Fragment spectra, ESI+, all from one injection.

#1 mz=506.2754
85.0289/5 C4H5O2+
121.0649/10 C8H9O+
127.0389/2 C6H7O3+
178.1591/2 C12H20N+
189.1272/3 C13H17O+
206.1540/5 C13H20NO+
207.1380/5 C13H19O2+
256.1698/2 C17H22NO+
268.1691/2 C18H22NO+
298.2166/2 C20H28NO+
326.2114/46 C21H28NO2+
344.2221/34 C21H30NO3+
488.2645/2 C27H38NO7+ (loss of H2O)
506.2750/100 precursor
-> Composition C27H40NO8+; not identified further. Estimated probability 0.98. RT 3.9 min.

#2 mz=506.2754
85.0289/4 C4H5O2+
97.0287/2 C5H5O2+
121.0650/9 C8H9O+
137.0957/2 C9H13O+
147.0438/4 C9H7O2+
189.1277/2 C13H17O+
206.1539/5 C13H20NO+
207.1380/4 C13H19O2+
256.1689/2
268.1684/2
298.2163/3 C20H28NO+
326.2115/44 C21H28NO2+
344.2216/18 C21H30NO3+
506.2748/100 precursor
-> Composition C27H40NO8+; not identified further. Estimated probability 0.98. RT 3.7 min.

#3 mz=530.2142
147.0434/3
180.1014/20
208.0968/100 C11H14NO3+
263.1022/8
291.0957/17 C12H14F3N2O3+
323.1238/89
323.1623/4
349.1399/4
375.1184/6
377.1320/5 C20H15F2N6+
480.1768/6 C24H21F3N7O+ (loss of CH6O2)
498.1871/22 C24H23F3N7O2+ (loss of CH4O)
512.2039/9 C25H25F3N7O2+ (loss of H2O)
530.2137/42 precursor
-> C25H27F3N7O3+ fits the precursor and fragments; [M+H]+ of C25H26F3N7O3. Structure not assigned. RT 3.8 min.

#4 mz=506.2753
85.0289/4 C4H5O2+
97.0285/2 C5H5O2+
121.0648/7 C8H9O+
127.0393/2 C6H7O3+
147.0435/2 C9H7O2+
206.1537/4 C13H20NO+
207.1380/4 C13H19O2+
256.1721/2
268.1693/1
298.2170/2 C20H28NO+
303.1334/6
326.2114/38 C21H28NO2+
344.2222/22 C21H30NO3+
506.2748/100 precursor
-> Composition C27H40NO8+; not identified further. Estimated probability 0.98. RT 3.7 min.

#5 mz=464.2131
61.0292/3
69.0342/4
85.0290/90 C4H5O2+
91.0395/7 C3H7O3+
97.0288/19 C5H5O2+
99.0443/2
105.0703/6 C8H9+
109.0288/5 C6H5O2+
127.0391/40 C6H7O3+
145.0496/100 C6H9O4+
163.0601/30 C6H11O5+
285.1336/4
325.1131/2
-> C20H34NO11+; most likely C20H30O11 as [M+NH4]+. No structure assigned. Likely class: Organooxygen compounds. Estimated probability 1.00. RT 3.9 min.
Possible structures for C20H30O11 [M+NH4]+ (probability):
- 0.13 OCC1OC(OCC2OC(OCCc3ccccc3)C(O)C(O)C2O)C(O)C(O)C1O
- 0.07 Phenethyl sophoroside, OCC1OC(OC2C(OCCc3ccccc3)OC(CO)C(O)C2O)C(O)C(O)C1O
- 0.80 not listed

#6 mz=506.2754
85.0290/5 C4H5O2+
88.0765/4 C4H10NO+
97.0290/2
121.0650/14 C8H9O+
127.0394/4 C6H7O3+
145.0498/2 C6H9O4+
189.1283/3 C13H17O+
206.1543/5 C13H20NO+
207.1374/7 C13H19O2+
256.1698/2 C17H22NO+
298.2162/3 C20H28NO+
326.2112/51 C21H28NO2+
344.2215/12 C21H30NO3+
506.2752/100 precursor
-> Composition C27H40NO8+; not identified further. Estimated probability 0.98. RT 3.6 min.

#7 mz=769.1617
71.0499/46 C4H7O+
85.0290/49 C4H5O2+
127.0391/32 C6H7O3+
129.0548/12 C6H9O3+
139.0387/16 C7H7O3+
179.0337/26 C9H7O4+
263.0553/19 C13H11O6+
287.0549/40 C15H11O6+
319.0448/100 C15H11O8+
331.0439/13
361.0556/13 C17H13O9+
455.0615/61 C22H15O11+
479.0606/14 C24H15O11+
623.1030/53 C30H23O15+
-> C36H33O19+; most likely C36H32O19 as [M+H]+. No structure assigned. Estimated probability 0.99. RT 3.5 min.

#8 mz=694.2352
83.0499/6 C5H7O+
95.0496/8 C6H7O+
99.0083/8 C4H3O3+
111.0443/21 C6H7O2+
117.0186/8 C4H5O4+
129.0549/31 C6H9O3+
139.0390/37 C7H7O3+
147.0652/9 C6H11O4+
157.0496/58 C7H9O4+
175.0601/34 C7H11O5+
213.0906/13 C14H13O2+
227.0550/10 C10H11O6+
273.0604/100 C11H13O8+
447.1132/56 C18H23O13+
-> C32H40NO16+; most likely C32H36O16 as [M+NH4]+. No structure assigned. Estimated probability 0.92. RT 3.8 min.

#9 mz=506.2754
85.0289/4 C4H5O2+
121.0651/10 C8H9O+
127.0392/2 C6H7O3+
145.0493/3 C6H9O4+
189.1275/2 C13H17O+
200.0548/3 C8H10NO5+
206.1540/3 C13H20NO+
207.1379/4 C13H19O2+
231.0289/3 C12H7O5+
306.0612/2 C14H12NO7+
326.2114/57 C21H28NO2+
337.8124/2
344.2219/8 C21H30NO3+
506.2753/100 precursor
-> Composition C27H40NO8+; not identified further. Likely class: Organooxygen compounds. Estimated probability 0.98. RT 3.5 min.

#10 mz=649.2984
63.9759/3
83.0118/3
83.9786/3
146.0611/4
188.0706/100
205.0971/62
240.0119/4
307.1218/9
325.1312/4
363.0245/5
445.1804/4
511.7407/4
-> Unknown. RT 3.4 min.

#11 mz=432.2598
85.0292/2
119.0859/2
121.1014/4
137.0961/15 C9H13O+
139.0400/2
147.1171/5 C11H15+
149.0963/27 C10H13O+
161.1326/3
165.1273/2
171.1159/4
189.1276/28 C13H17O+
207.1383/26 C13H19O2+
225.1485/100 C13H21O3+
-> Composition C21H38NO8+; not identified further. Estimated probability 0.96. RT 4.1 min.

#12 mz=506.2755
85.0290/5 C4H5O2+
121.0650/14 C8H9O+
127.0392/3 C6H7O3+
135.1163/3 C10H15+
137.0963/3 C9H13O+
147.0442/3 C9H7O2+
206.1537/6 C13H20NO+
207.1378/8 C13H19O2+
256.1702/4 C17H22NO+
268.1700/3 C18H22NO+
298.2172/3 C20H28NO+
326.2115/54 C21H28NO2+
344.2217/16 C21H30NO3+
506.2753/100 precursor
-> Composition C27H40NO8+; not identified further. Estimated probability 0.98. RT 3.7 min.

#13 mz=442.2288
61.0292/4 C2H5O2+
69.0342/5 C4H5O+
71.0499/4 C4H7O+
83.0861/8 C6H11+
85.0290/93 C4H5O2+
91.0395/9 C3H7O3+
97.0288/18 C5H5O2+
99.0445/4 C5H7O2+
109.0287/7 C6H5O2+
127.0391/41 C6H7O3+
139.0753/4
145.0496/100 C6H9O4+
163.0601/29 C6H11O5+
263.1489/4 C12H23O6+
-> C18H36NO11+; most likely C18H32O11 as [M+NH4]+. No structure assigned. Estimated probability 0.99. RT 3.9 min.

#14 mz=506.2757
298.2170/2
308.1997/3
326.2110/10 C21H28NO2+
344.2221/100 C21H30NO3+
506.2751/71 precursor
-> Composition C27H40NO8+; not identified further. Estimated probability 0.98. RT 4.1 min.

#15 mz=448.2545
95.0860/8 C7H11+
113.0600/9 C6H9O2+
121.1014/9 C9H13+
133.1013/39 C10H13+
139.0755/15 C8H11O2+
153.0910/31 C9H13O2+
173.0963/21 C12H13O+
173.1325/7 C13H17+
177.0910/10 C11H13O2+
187.1482/26 C14H19+
191.1065/9 C12H15O2+
215.1431/42 C15H19O+
233.1536/100 C15H21O2+
251.1641/10 C15H23O3+
-> C21H38NO9+; most likely C21H34O9 as [M+NH4]+. No structure assigned. Estimated probability 0.99. RT 4.0 min.

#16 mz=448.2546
85.0292/8 C4H5O2+
95.0861/10 C7H11+
111.0449/12 C6H7O2+
113.0599/15 C6H9O2+
121.1014/10 C9H13+
133.1014/39 C10H13+
139.0755/13 C8H11O2+
145.0501/10 C6H9O4+
153.0913/23 C9H13O2+
173.0961/24 C12H13O+
187.1486/25 C14H19+
191.1071/11 C12H15O2+
215.1437/40 C15H19O+
233.1536/100 C15H21O2+
-> C21H38NO9+; most likely C21H34O9 as [M+NH4]+. No structure assigned. Estimated probability 0.95. RT 4.0 min.

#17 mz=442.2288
71.0498/4
83.0859/9 C6H11+
85.0290/93 C4H5O2+
91.0395/7 C3H7O3+
97.0288/15 C5H5O2+
99.0447/4
109.0285/5 C6H5O2+
127.0392/38 C6H7O3+
139.0757/4 C8H11O2+
141.0912/3
145.0496/100 C6H9O4+
153.0186/3
163.0599/28 C6H11O5+
245.1384/3
-> C18H36NO11+; most likely C18H32O11 as [M+NH4]+. No structure assigned. Likely class: Fatty Acyls. Estimated probability 0.99. RT 4.0 min.

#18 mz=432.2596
71.0496/2
121.1014/4 C9H13+
137.0962/13 C9H13O+
147.1169/5 C11H15+
149.0962/33 C10H13O+
161.1324/5 C12H17+
171.1167/3
189.1274/30 C13H17O+
207.1380/24 C13H19O2+
225.1485/100 C13H21O3+
-> Composition C21H38NO8+; not identified further. Estimated probability 0.96. RT 4.1 min.

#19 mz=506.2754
85.0290/7 C4H5O2+
121.0650/14 C8H9O+
127.0391/3 C6H7O3+
178.1589/3 C12H20N+
189.1276/4 C13H17O+
206.1537/6 C13H20NO+
207.1378/7 C13H19O2+
256.1694/3 C17H22NO+
268.1699/3 C18H22NO+
298.2167/3 C20H28NO+
308.2013/3 C21H26NO+
326.2114/55 C21H28NO2+
344.2220/29 C21H30NO3+
506.2751/100 precursor
-> Composition C27H40NO8+; not identified further. Estimated probability 0.98. RT 3.9 min.

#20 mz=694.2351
83.0497/6 C5H7O+
95.0496/7 C6H7O+
111.0444/27 C6H7O2+
121.0285/4
129.0548/26 C6H9O3+
139.0391/33 C7H7O3+
157.0497/45 C7H9O4+
175.0602/26 C7H11O5+
213.0916/4 C14H13O2+
227.0549/9 C10H11O6+
273.0606/49 C11H13O8+
401.1089/4
429.1029/8 C18H21O12+
447.1133/100 C18H23O13+
-> C32H40NO16+; most likely C32H36O16 as [M+NH4]+. No structure assigned. Estimated probability 0.93. RT 4.0 min.

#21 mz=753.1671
127.0392/18 C6H7O3+
163.0390/9 C9H7O3+
247.0601/28 C13H11O5+
271.0247/9
271.0593/8
289.0343/12 C14H9O7+
303.0500/58 C15H11O7+
315.0491/11
345.0608/14 C17H13O8+
423.0716/10 C22H15O9+
439.0676/21 C22H15O10+
451.0678/9 C23H15O10+
573.0997/9
591.1138/100 C30H23O13+
-> Composition C36H33O18+; not identified further. Estimated probability 0.98. RT 3.8 min.

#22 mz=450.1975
69.0344/15 C4H5O+
85.0290/23 C4H5O2+
87.0445/29 C4H7O2+
97.0290/29 C5H5O2+
115.0393/90 C5H7O3+
121.0650/25 C8H9O+
133.0496/100 C5H9O4+
145.0497/24 C6H9O4+
145.0647/18 C10H9O+
150.0762/20 C5H12NO4+
163.0757/15 C10H11O2+
187.0753/15 C12H11O2+
217.0863/21 C13H13O3+
289.0714/12
-> osmanthuside H, OCC1(O)COC(OCC2OC(OCCc3ccc(O)cc3)C(O)C(O)C2O)C1O or a close isomer (C19H28O11, [M+NH4]+). Estimated probability 0.92. RT 3.4 min.

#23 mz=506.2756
85.0288/2 C4H5O2+
115.0389/1 C5H7O3+
121.0649/4 C8H9O+
127.0392/1 C6H7O3+
137.0594/2 C8H9O2+
147.0442/1 C9H7O2+
195.0654/2 C10H11O4+
206.1545/2 C13H20NO+
298.2177/1 C20H28NO+
303.1345/5
308.1998/1
326.2112/21 C21H28NO2+
344.2220/20 C21H30NO3+
506.2748/100 precursor
-> Composition C27H40NO8+; not identified further. Estimated probability 0.98. RT 3.8 min.

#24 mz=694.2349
83.0497/8 C5H7O+
95.0497/9 C6H7O+
111.0444/26 C6H7O2+
117.0184/6 C4H5O4+
129.0547/32 C6H9O3+
139.0390/32 C7H7O3+
147.0653/7 C6H11O4+
157.0496/43 C7H9O4+
175.0599/17 C7H11O5+
213.0902/9
227.0552/8 C10H11O6+
273.0604/60 C11H13O8+
429.1019/8 C18H21O12+
447.1132/100 C18H23O13+
-> C32H40NO16+; most likely C32H36O16 as [M+NH4]+. No structure assigned. Estimated probability 0.93. RT 3.7 min.

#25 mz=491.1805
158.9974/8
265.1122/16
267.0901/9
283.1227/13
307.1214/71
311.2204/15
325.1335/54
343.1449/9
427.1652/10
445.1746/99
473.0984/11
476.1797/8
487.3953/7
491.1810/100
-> Unknown. RT 3.4 min.

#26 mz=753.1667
71.0498/36 C4H7O+
85.0290/35 C4H5O2+
127.0396/14 C6H7O3+
129.0541/9 C6H9O3+
151.0394/8 C8H7O3+
179.0338/11 C9H7O4+
263.0554/10 C13H11O6+
287.0555/9 C15H11O6+
289.0337/9 C14H9O7+
303.0497/40 C15H11O7+
337.8918/8
345.0621/20 C17H13O8+
439.0646/19
607.1083/100 C30H23O14+
-> C36H33O18+; most likely C36H32O18 as [M+H]+. No structure assigned. Estimated probability 0.92. RT 3.5 min.

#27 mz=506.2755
85.0290/2 C4H5O2+
121.0651/2 C8H9O+
127.0390/2 C6H7O3+
135.1167/1
137.0597/2 C8H9O2+
147.0437/1
206.1535/2 C13H20NO+
308.2004/1 C21H26NO+
320.1005/2
326.2114/14 C21H28NO2+
344.2224/28 C21H30NO3+
431.8179/1
488.4098/1
506.2747/100 precursor
-> Composition C27H40NO8+; not identified further. Estimated probability 0.98. RT 3.8 min.

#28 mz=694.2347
83.0499/5 C5H7O+
95.0496/8 C6H7O+
111.0444/23 C6H7O2+
129.0548/25 C6H9O3+
139.0390/25 C7H7O3+
157.0497/34 C7H9O4+
175.0602/14 C7H11O5+
213.0909/5 C14H13O2+
227.0546/9 C10H11O6+
245.0651/4
273.0605/42 C11H13O8+
401.1080/5 C17H21O11+
429.1019/8 C18H21O12+
447.1133/100 C18H23O13+
-> C32H40NO16+; most likely C32H36O16 as [M+NH4]+. No structure assigned. Estimated probability 0.93. RT 3.9 min.

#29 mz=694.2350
83.0498/9 C5H7O+
95.0496/10 C6H7O+
99.0084/6 C4H3O3+
111.0443/22 C6H7O2+
129.0547/30 C6H9O3+
139.0389/33 C7H7O3+
147.0651/7 C6H11O4+
157.0496/39 C7H9O4+
175.0599/17 C7H11O5+
213.0914/7 C14H13O2+
227.0550/10 C10H11O6+
273.0606/71 C11H13O8+
429.1044/9 C18H21O12+
447.1134/100 C18H23O13+
-> C32H40NO16+; most likely C32H36O16 as [M+NH4]+. No structure assigned. Estimated probability 0.93. RT 3.8 min.

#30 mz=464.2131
61.0292/2
69.0343/4 C4H5O+
85.0289/94 C4H5O2+
91.0394/6 C3H7O3+
97.0288/19 C5H5O2+
99.0445/3
105.0702/6 C8H9+
109.0286/6 C6H5O2+
127.0391/44 C6H7O3+
145.0496/100 C6H9O4+
147.0804/2
163.0601/37 C6H11O5+
231.1017/2
285.1327/3
-> C20H34NO11+; most likely C20H30O11 as [M+NH4]+. No structure assigned. Estimated probability 1.00. RT 3.9 min.
Possible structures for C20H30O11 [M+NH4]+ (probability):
- 0.13 OCC1OC(OCC2OC(OCCc3ccccc3)C(O)C(O)C2O)C(O)C(O)C1O
- 0.07 Phenethyl sophoroside, OCC1OC(OC2C(OCCc3ccccc3)OC(CO)C(O)C2O)C(O)C(O)C1O
- 0.80 not listed

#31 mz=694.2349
83.0497/6 C5H7O+
95.0497/10 C6H7O+
99.0079/4 C4H3O3+
111.0444/28 C6H7O2+
129.0548/28 C6H9O3+
139.0390/31 C7H7O3+
157.0496/43 C7H9O4+
175.0601/21 C7H11O5+
213.0902/4
227.0549/10 C10H11O6+
273.0604/46 C11H13O8+
401.1062/6
429.1027/10 C18H21O12+
447.1132/100 C18H23O13+
-> C32H40NO16+; most likely C32H36O16 as [M+NH4]+. No structure assigned. Estimated probability 0.93. RT 4.0 min.

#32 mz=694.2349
83.0497/5 C5H7O+
95.0495/9 C6H7O+
99.0083/5 C4H3O3+
111.0445/22 C6H7O2+
129.0547/32 C6H9O3+
139.0390/33 C7H7O3+
147.0654/5 C6H11O4+
157.0497/53 C7H9O4+
175.0603/24 C7H11O5+
227.0551/9 C10H11O6+
273.0604/48 C11H13O8+
401.1078/6 C17H21O11+
429.1019/7 C18H21O12+
447.1134/100 C18H23O13+
-> C32H40NO16+; most likely C32H36O16 as [M+NH4]+. No structure assigned. Estimated probability 0.93. RT 4.0 min.

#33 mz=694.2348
95.0497/10 C6H7O+
111.0444/27 C6H7O2+
129.0548/28 C6H9O3+
139.0390/30 C7H7O3+
147.0649/4 C6H11O4+
157.0497/39 C7H9O4+
175.0605/15 C7H11O5+
213.0911/7 C14H13O2+
227.0557/11 C10H11O6+
245.0654/5 C10H13O7+
273.0605/51 C11H13O8+
401.1096/8 C17H21O11+
429.1040/11 C18H21O12+
447.1133/100 C18H23O13+
-> C32H40NO16+; most likely C32H36O16 as [M+NH4]+. No structure assigned. Estimated probability 0.93. RT 4.1 min.

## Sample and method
Species: Synsepalum dulcificum
Instrument: Orbitrap Fusion
Study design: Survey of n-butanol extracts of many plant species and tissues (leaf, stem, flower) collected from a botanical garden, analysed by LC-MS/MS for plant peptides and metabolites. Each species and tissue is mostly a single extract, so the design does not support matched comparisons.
Material: leaf
Setting: botanical garden, adult live plants
Dataset: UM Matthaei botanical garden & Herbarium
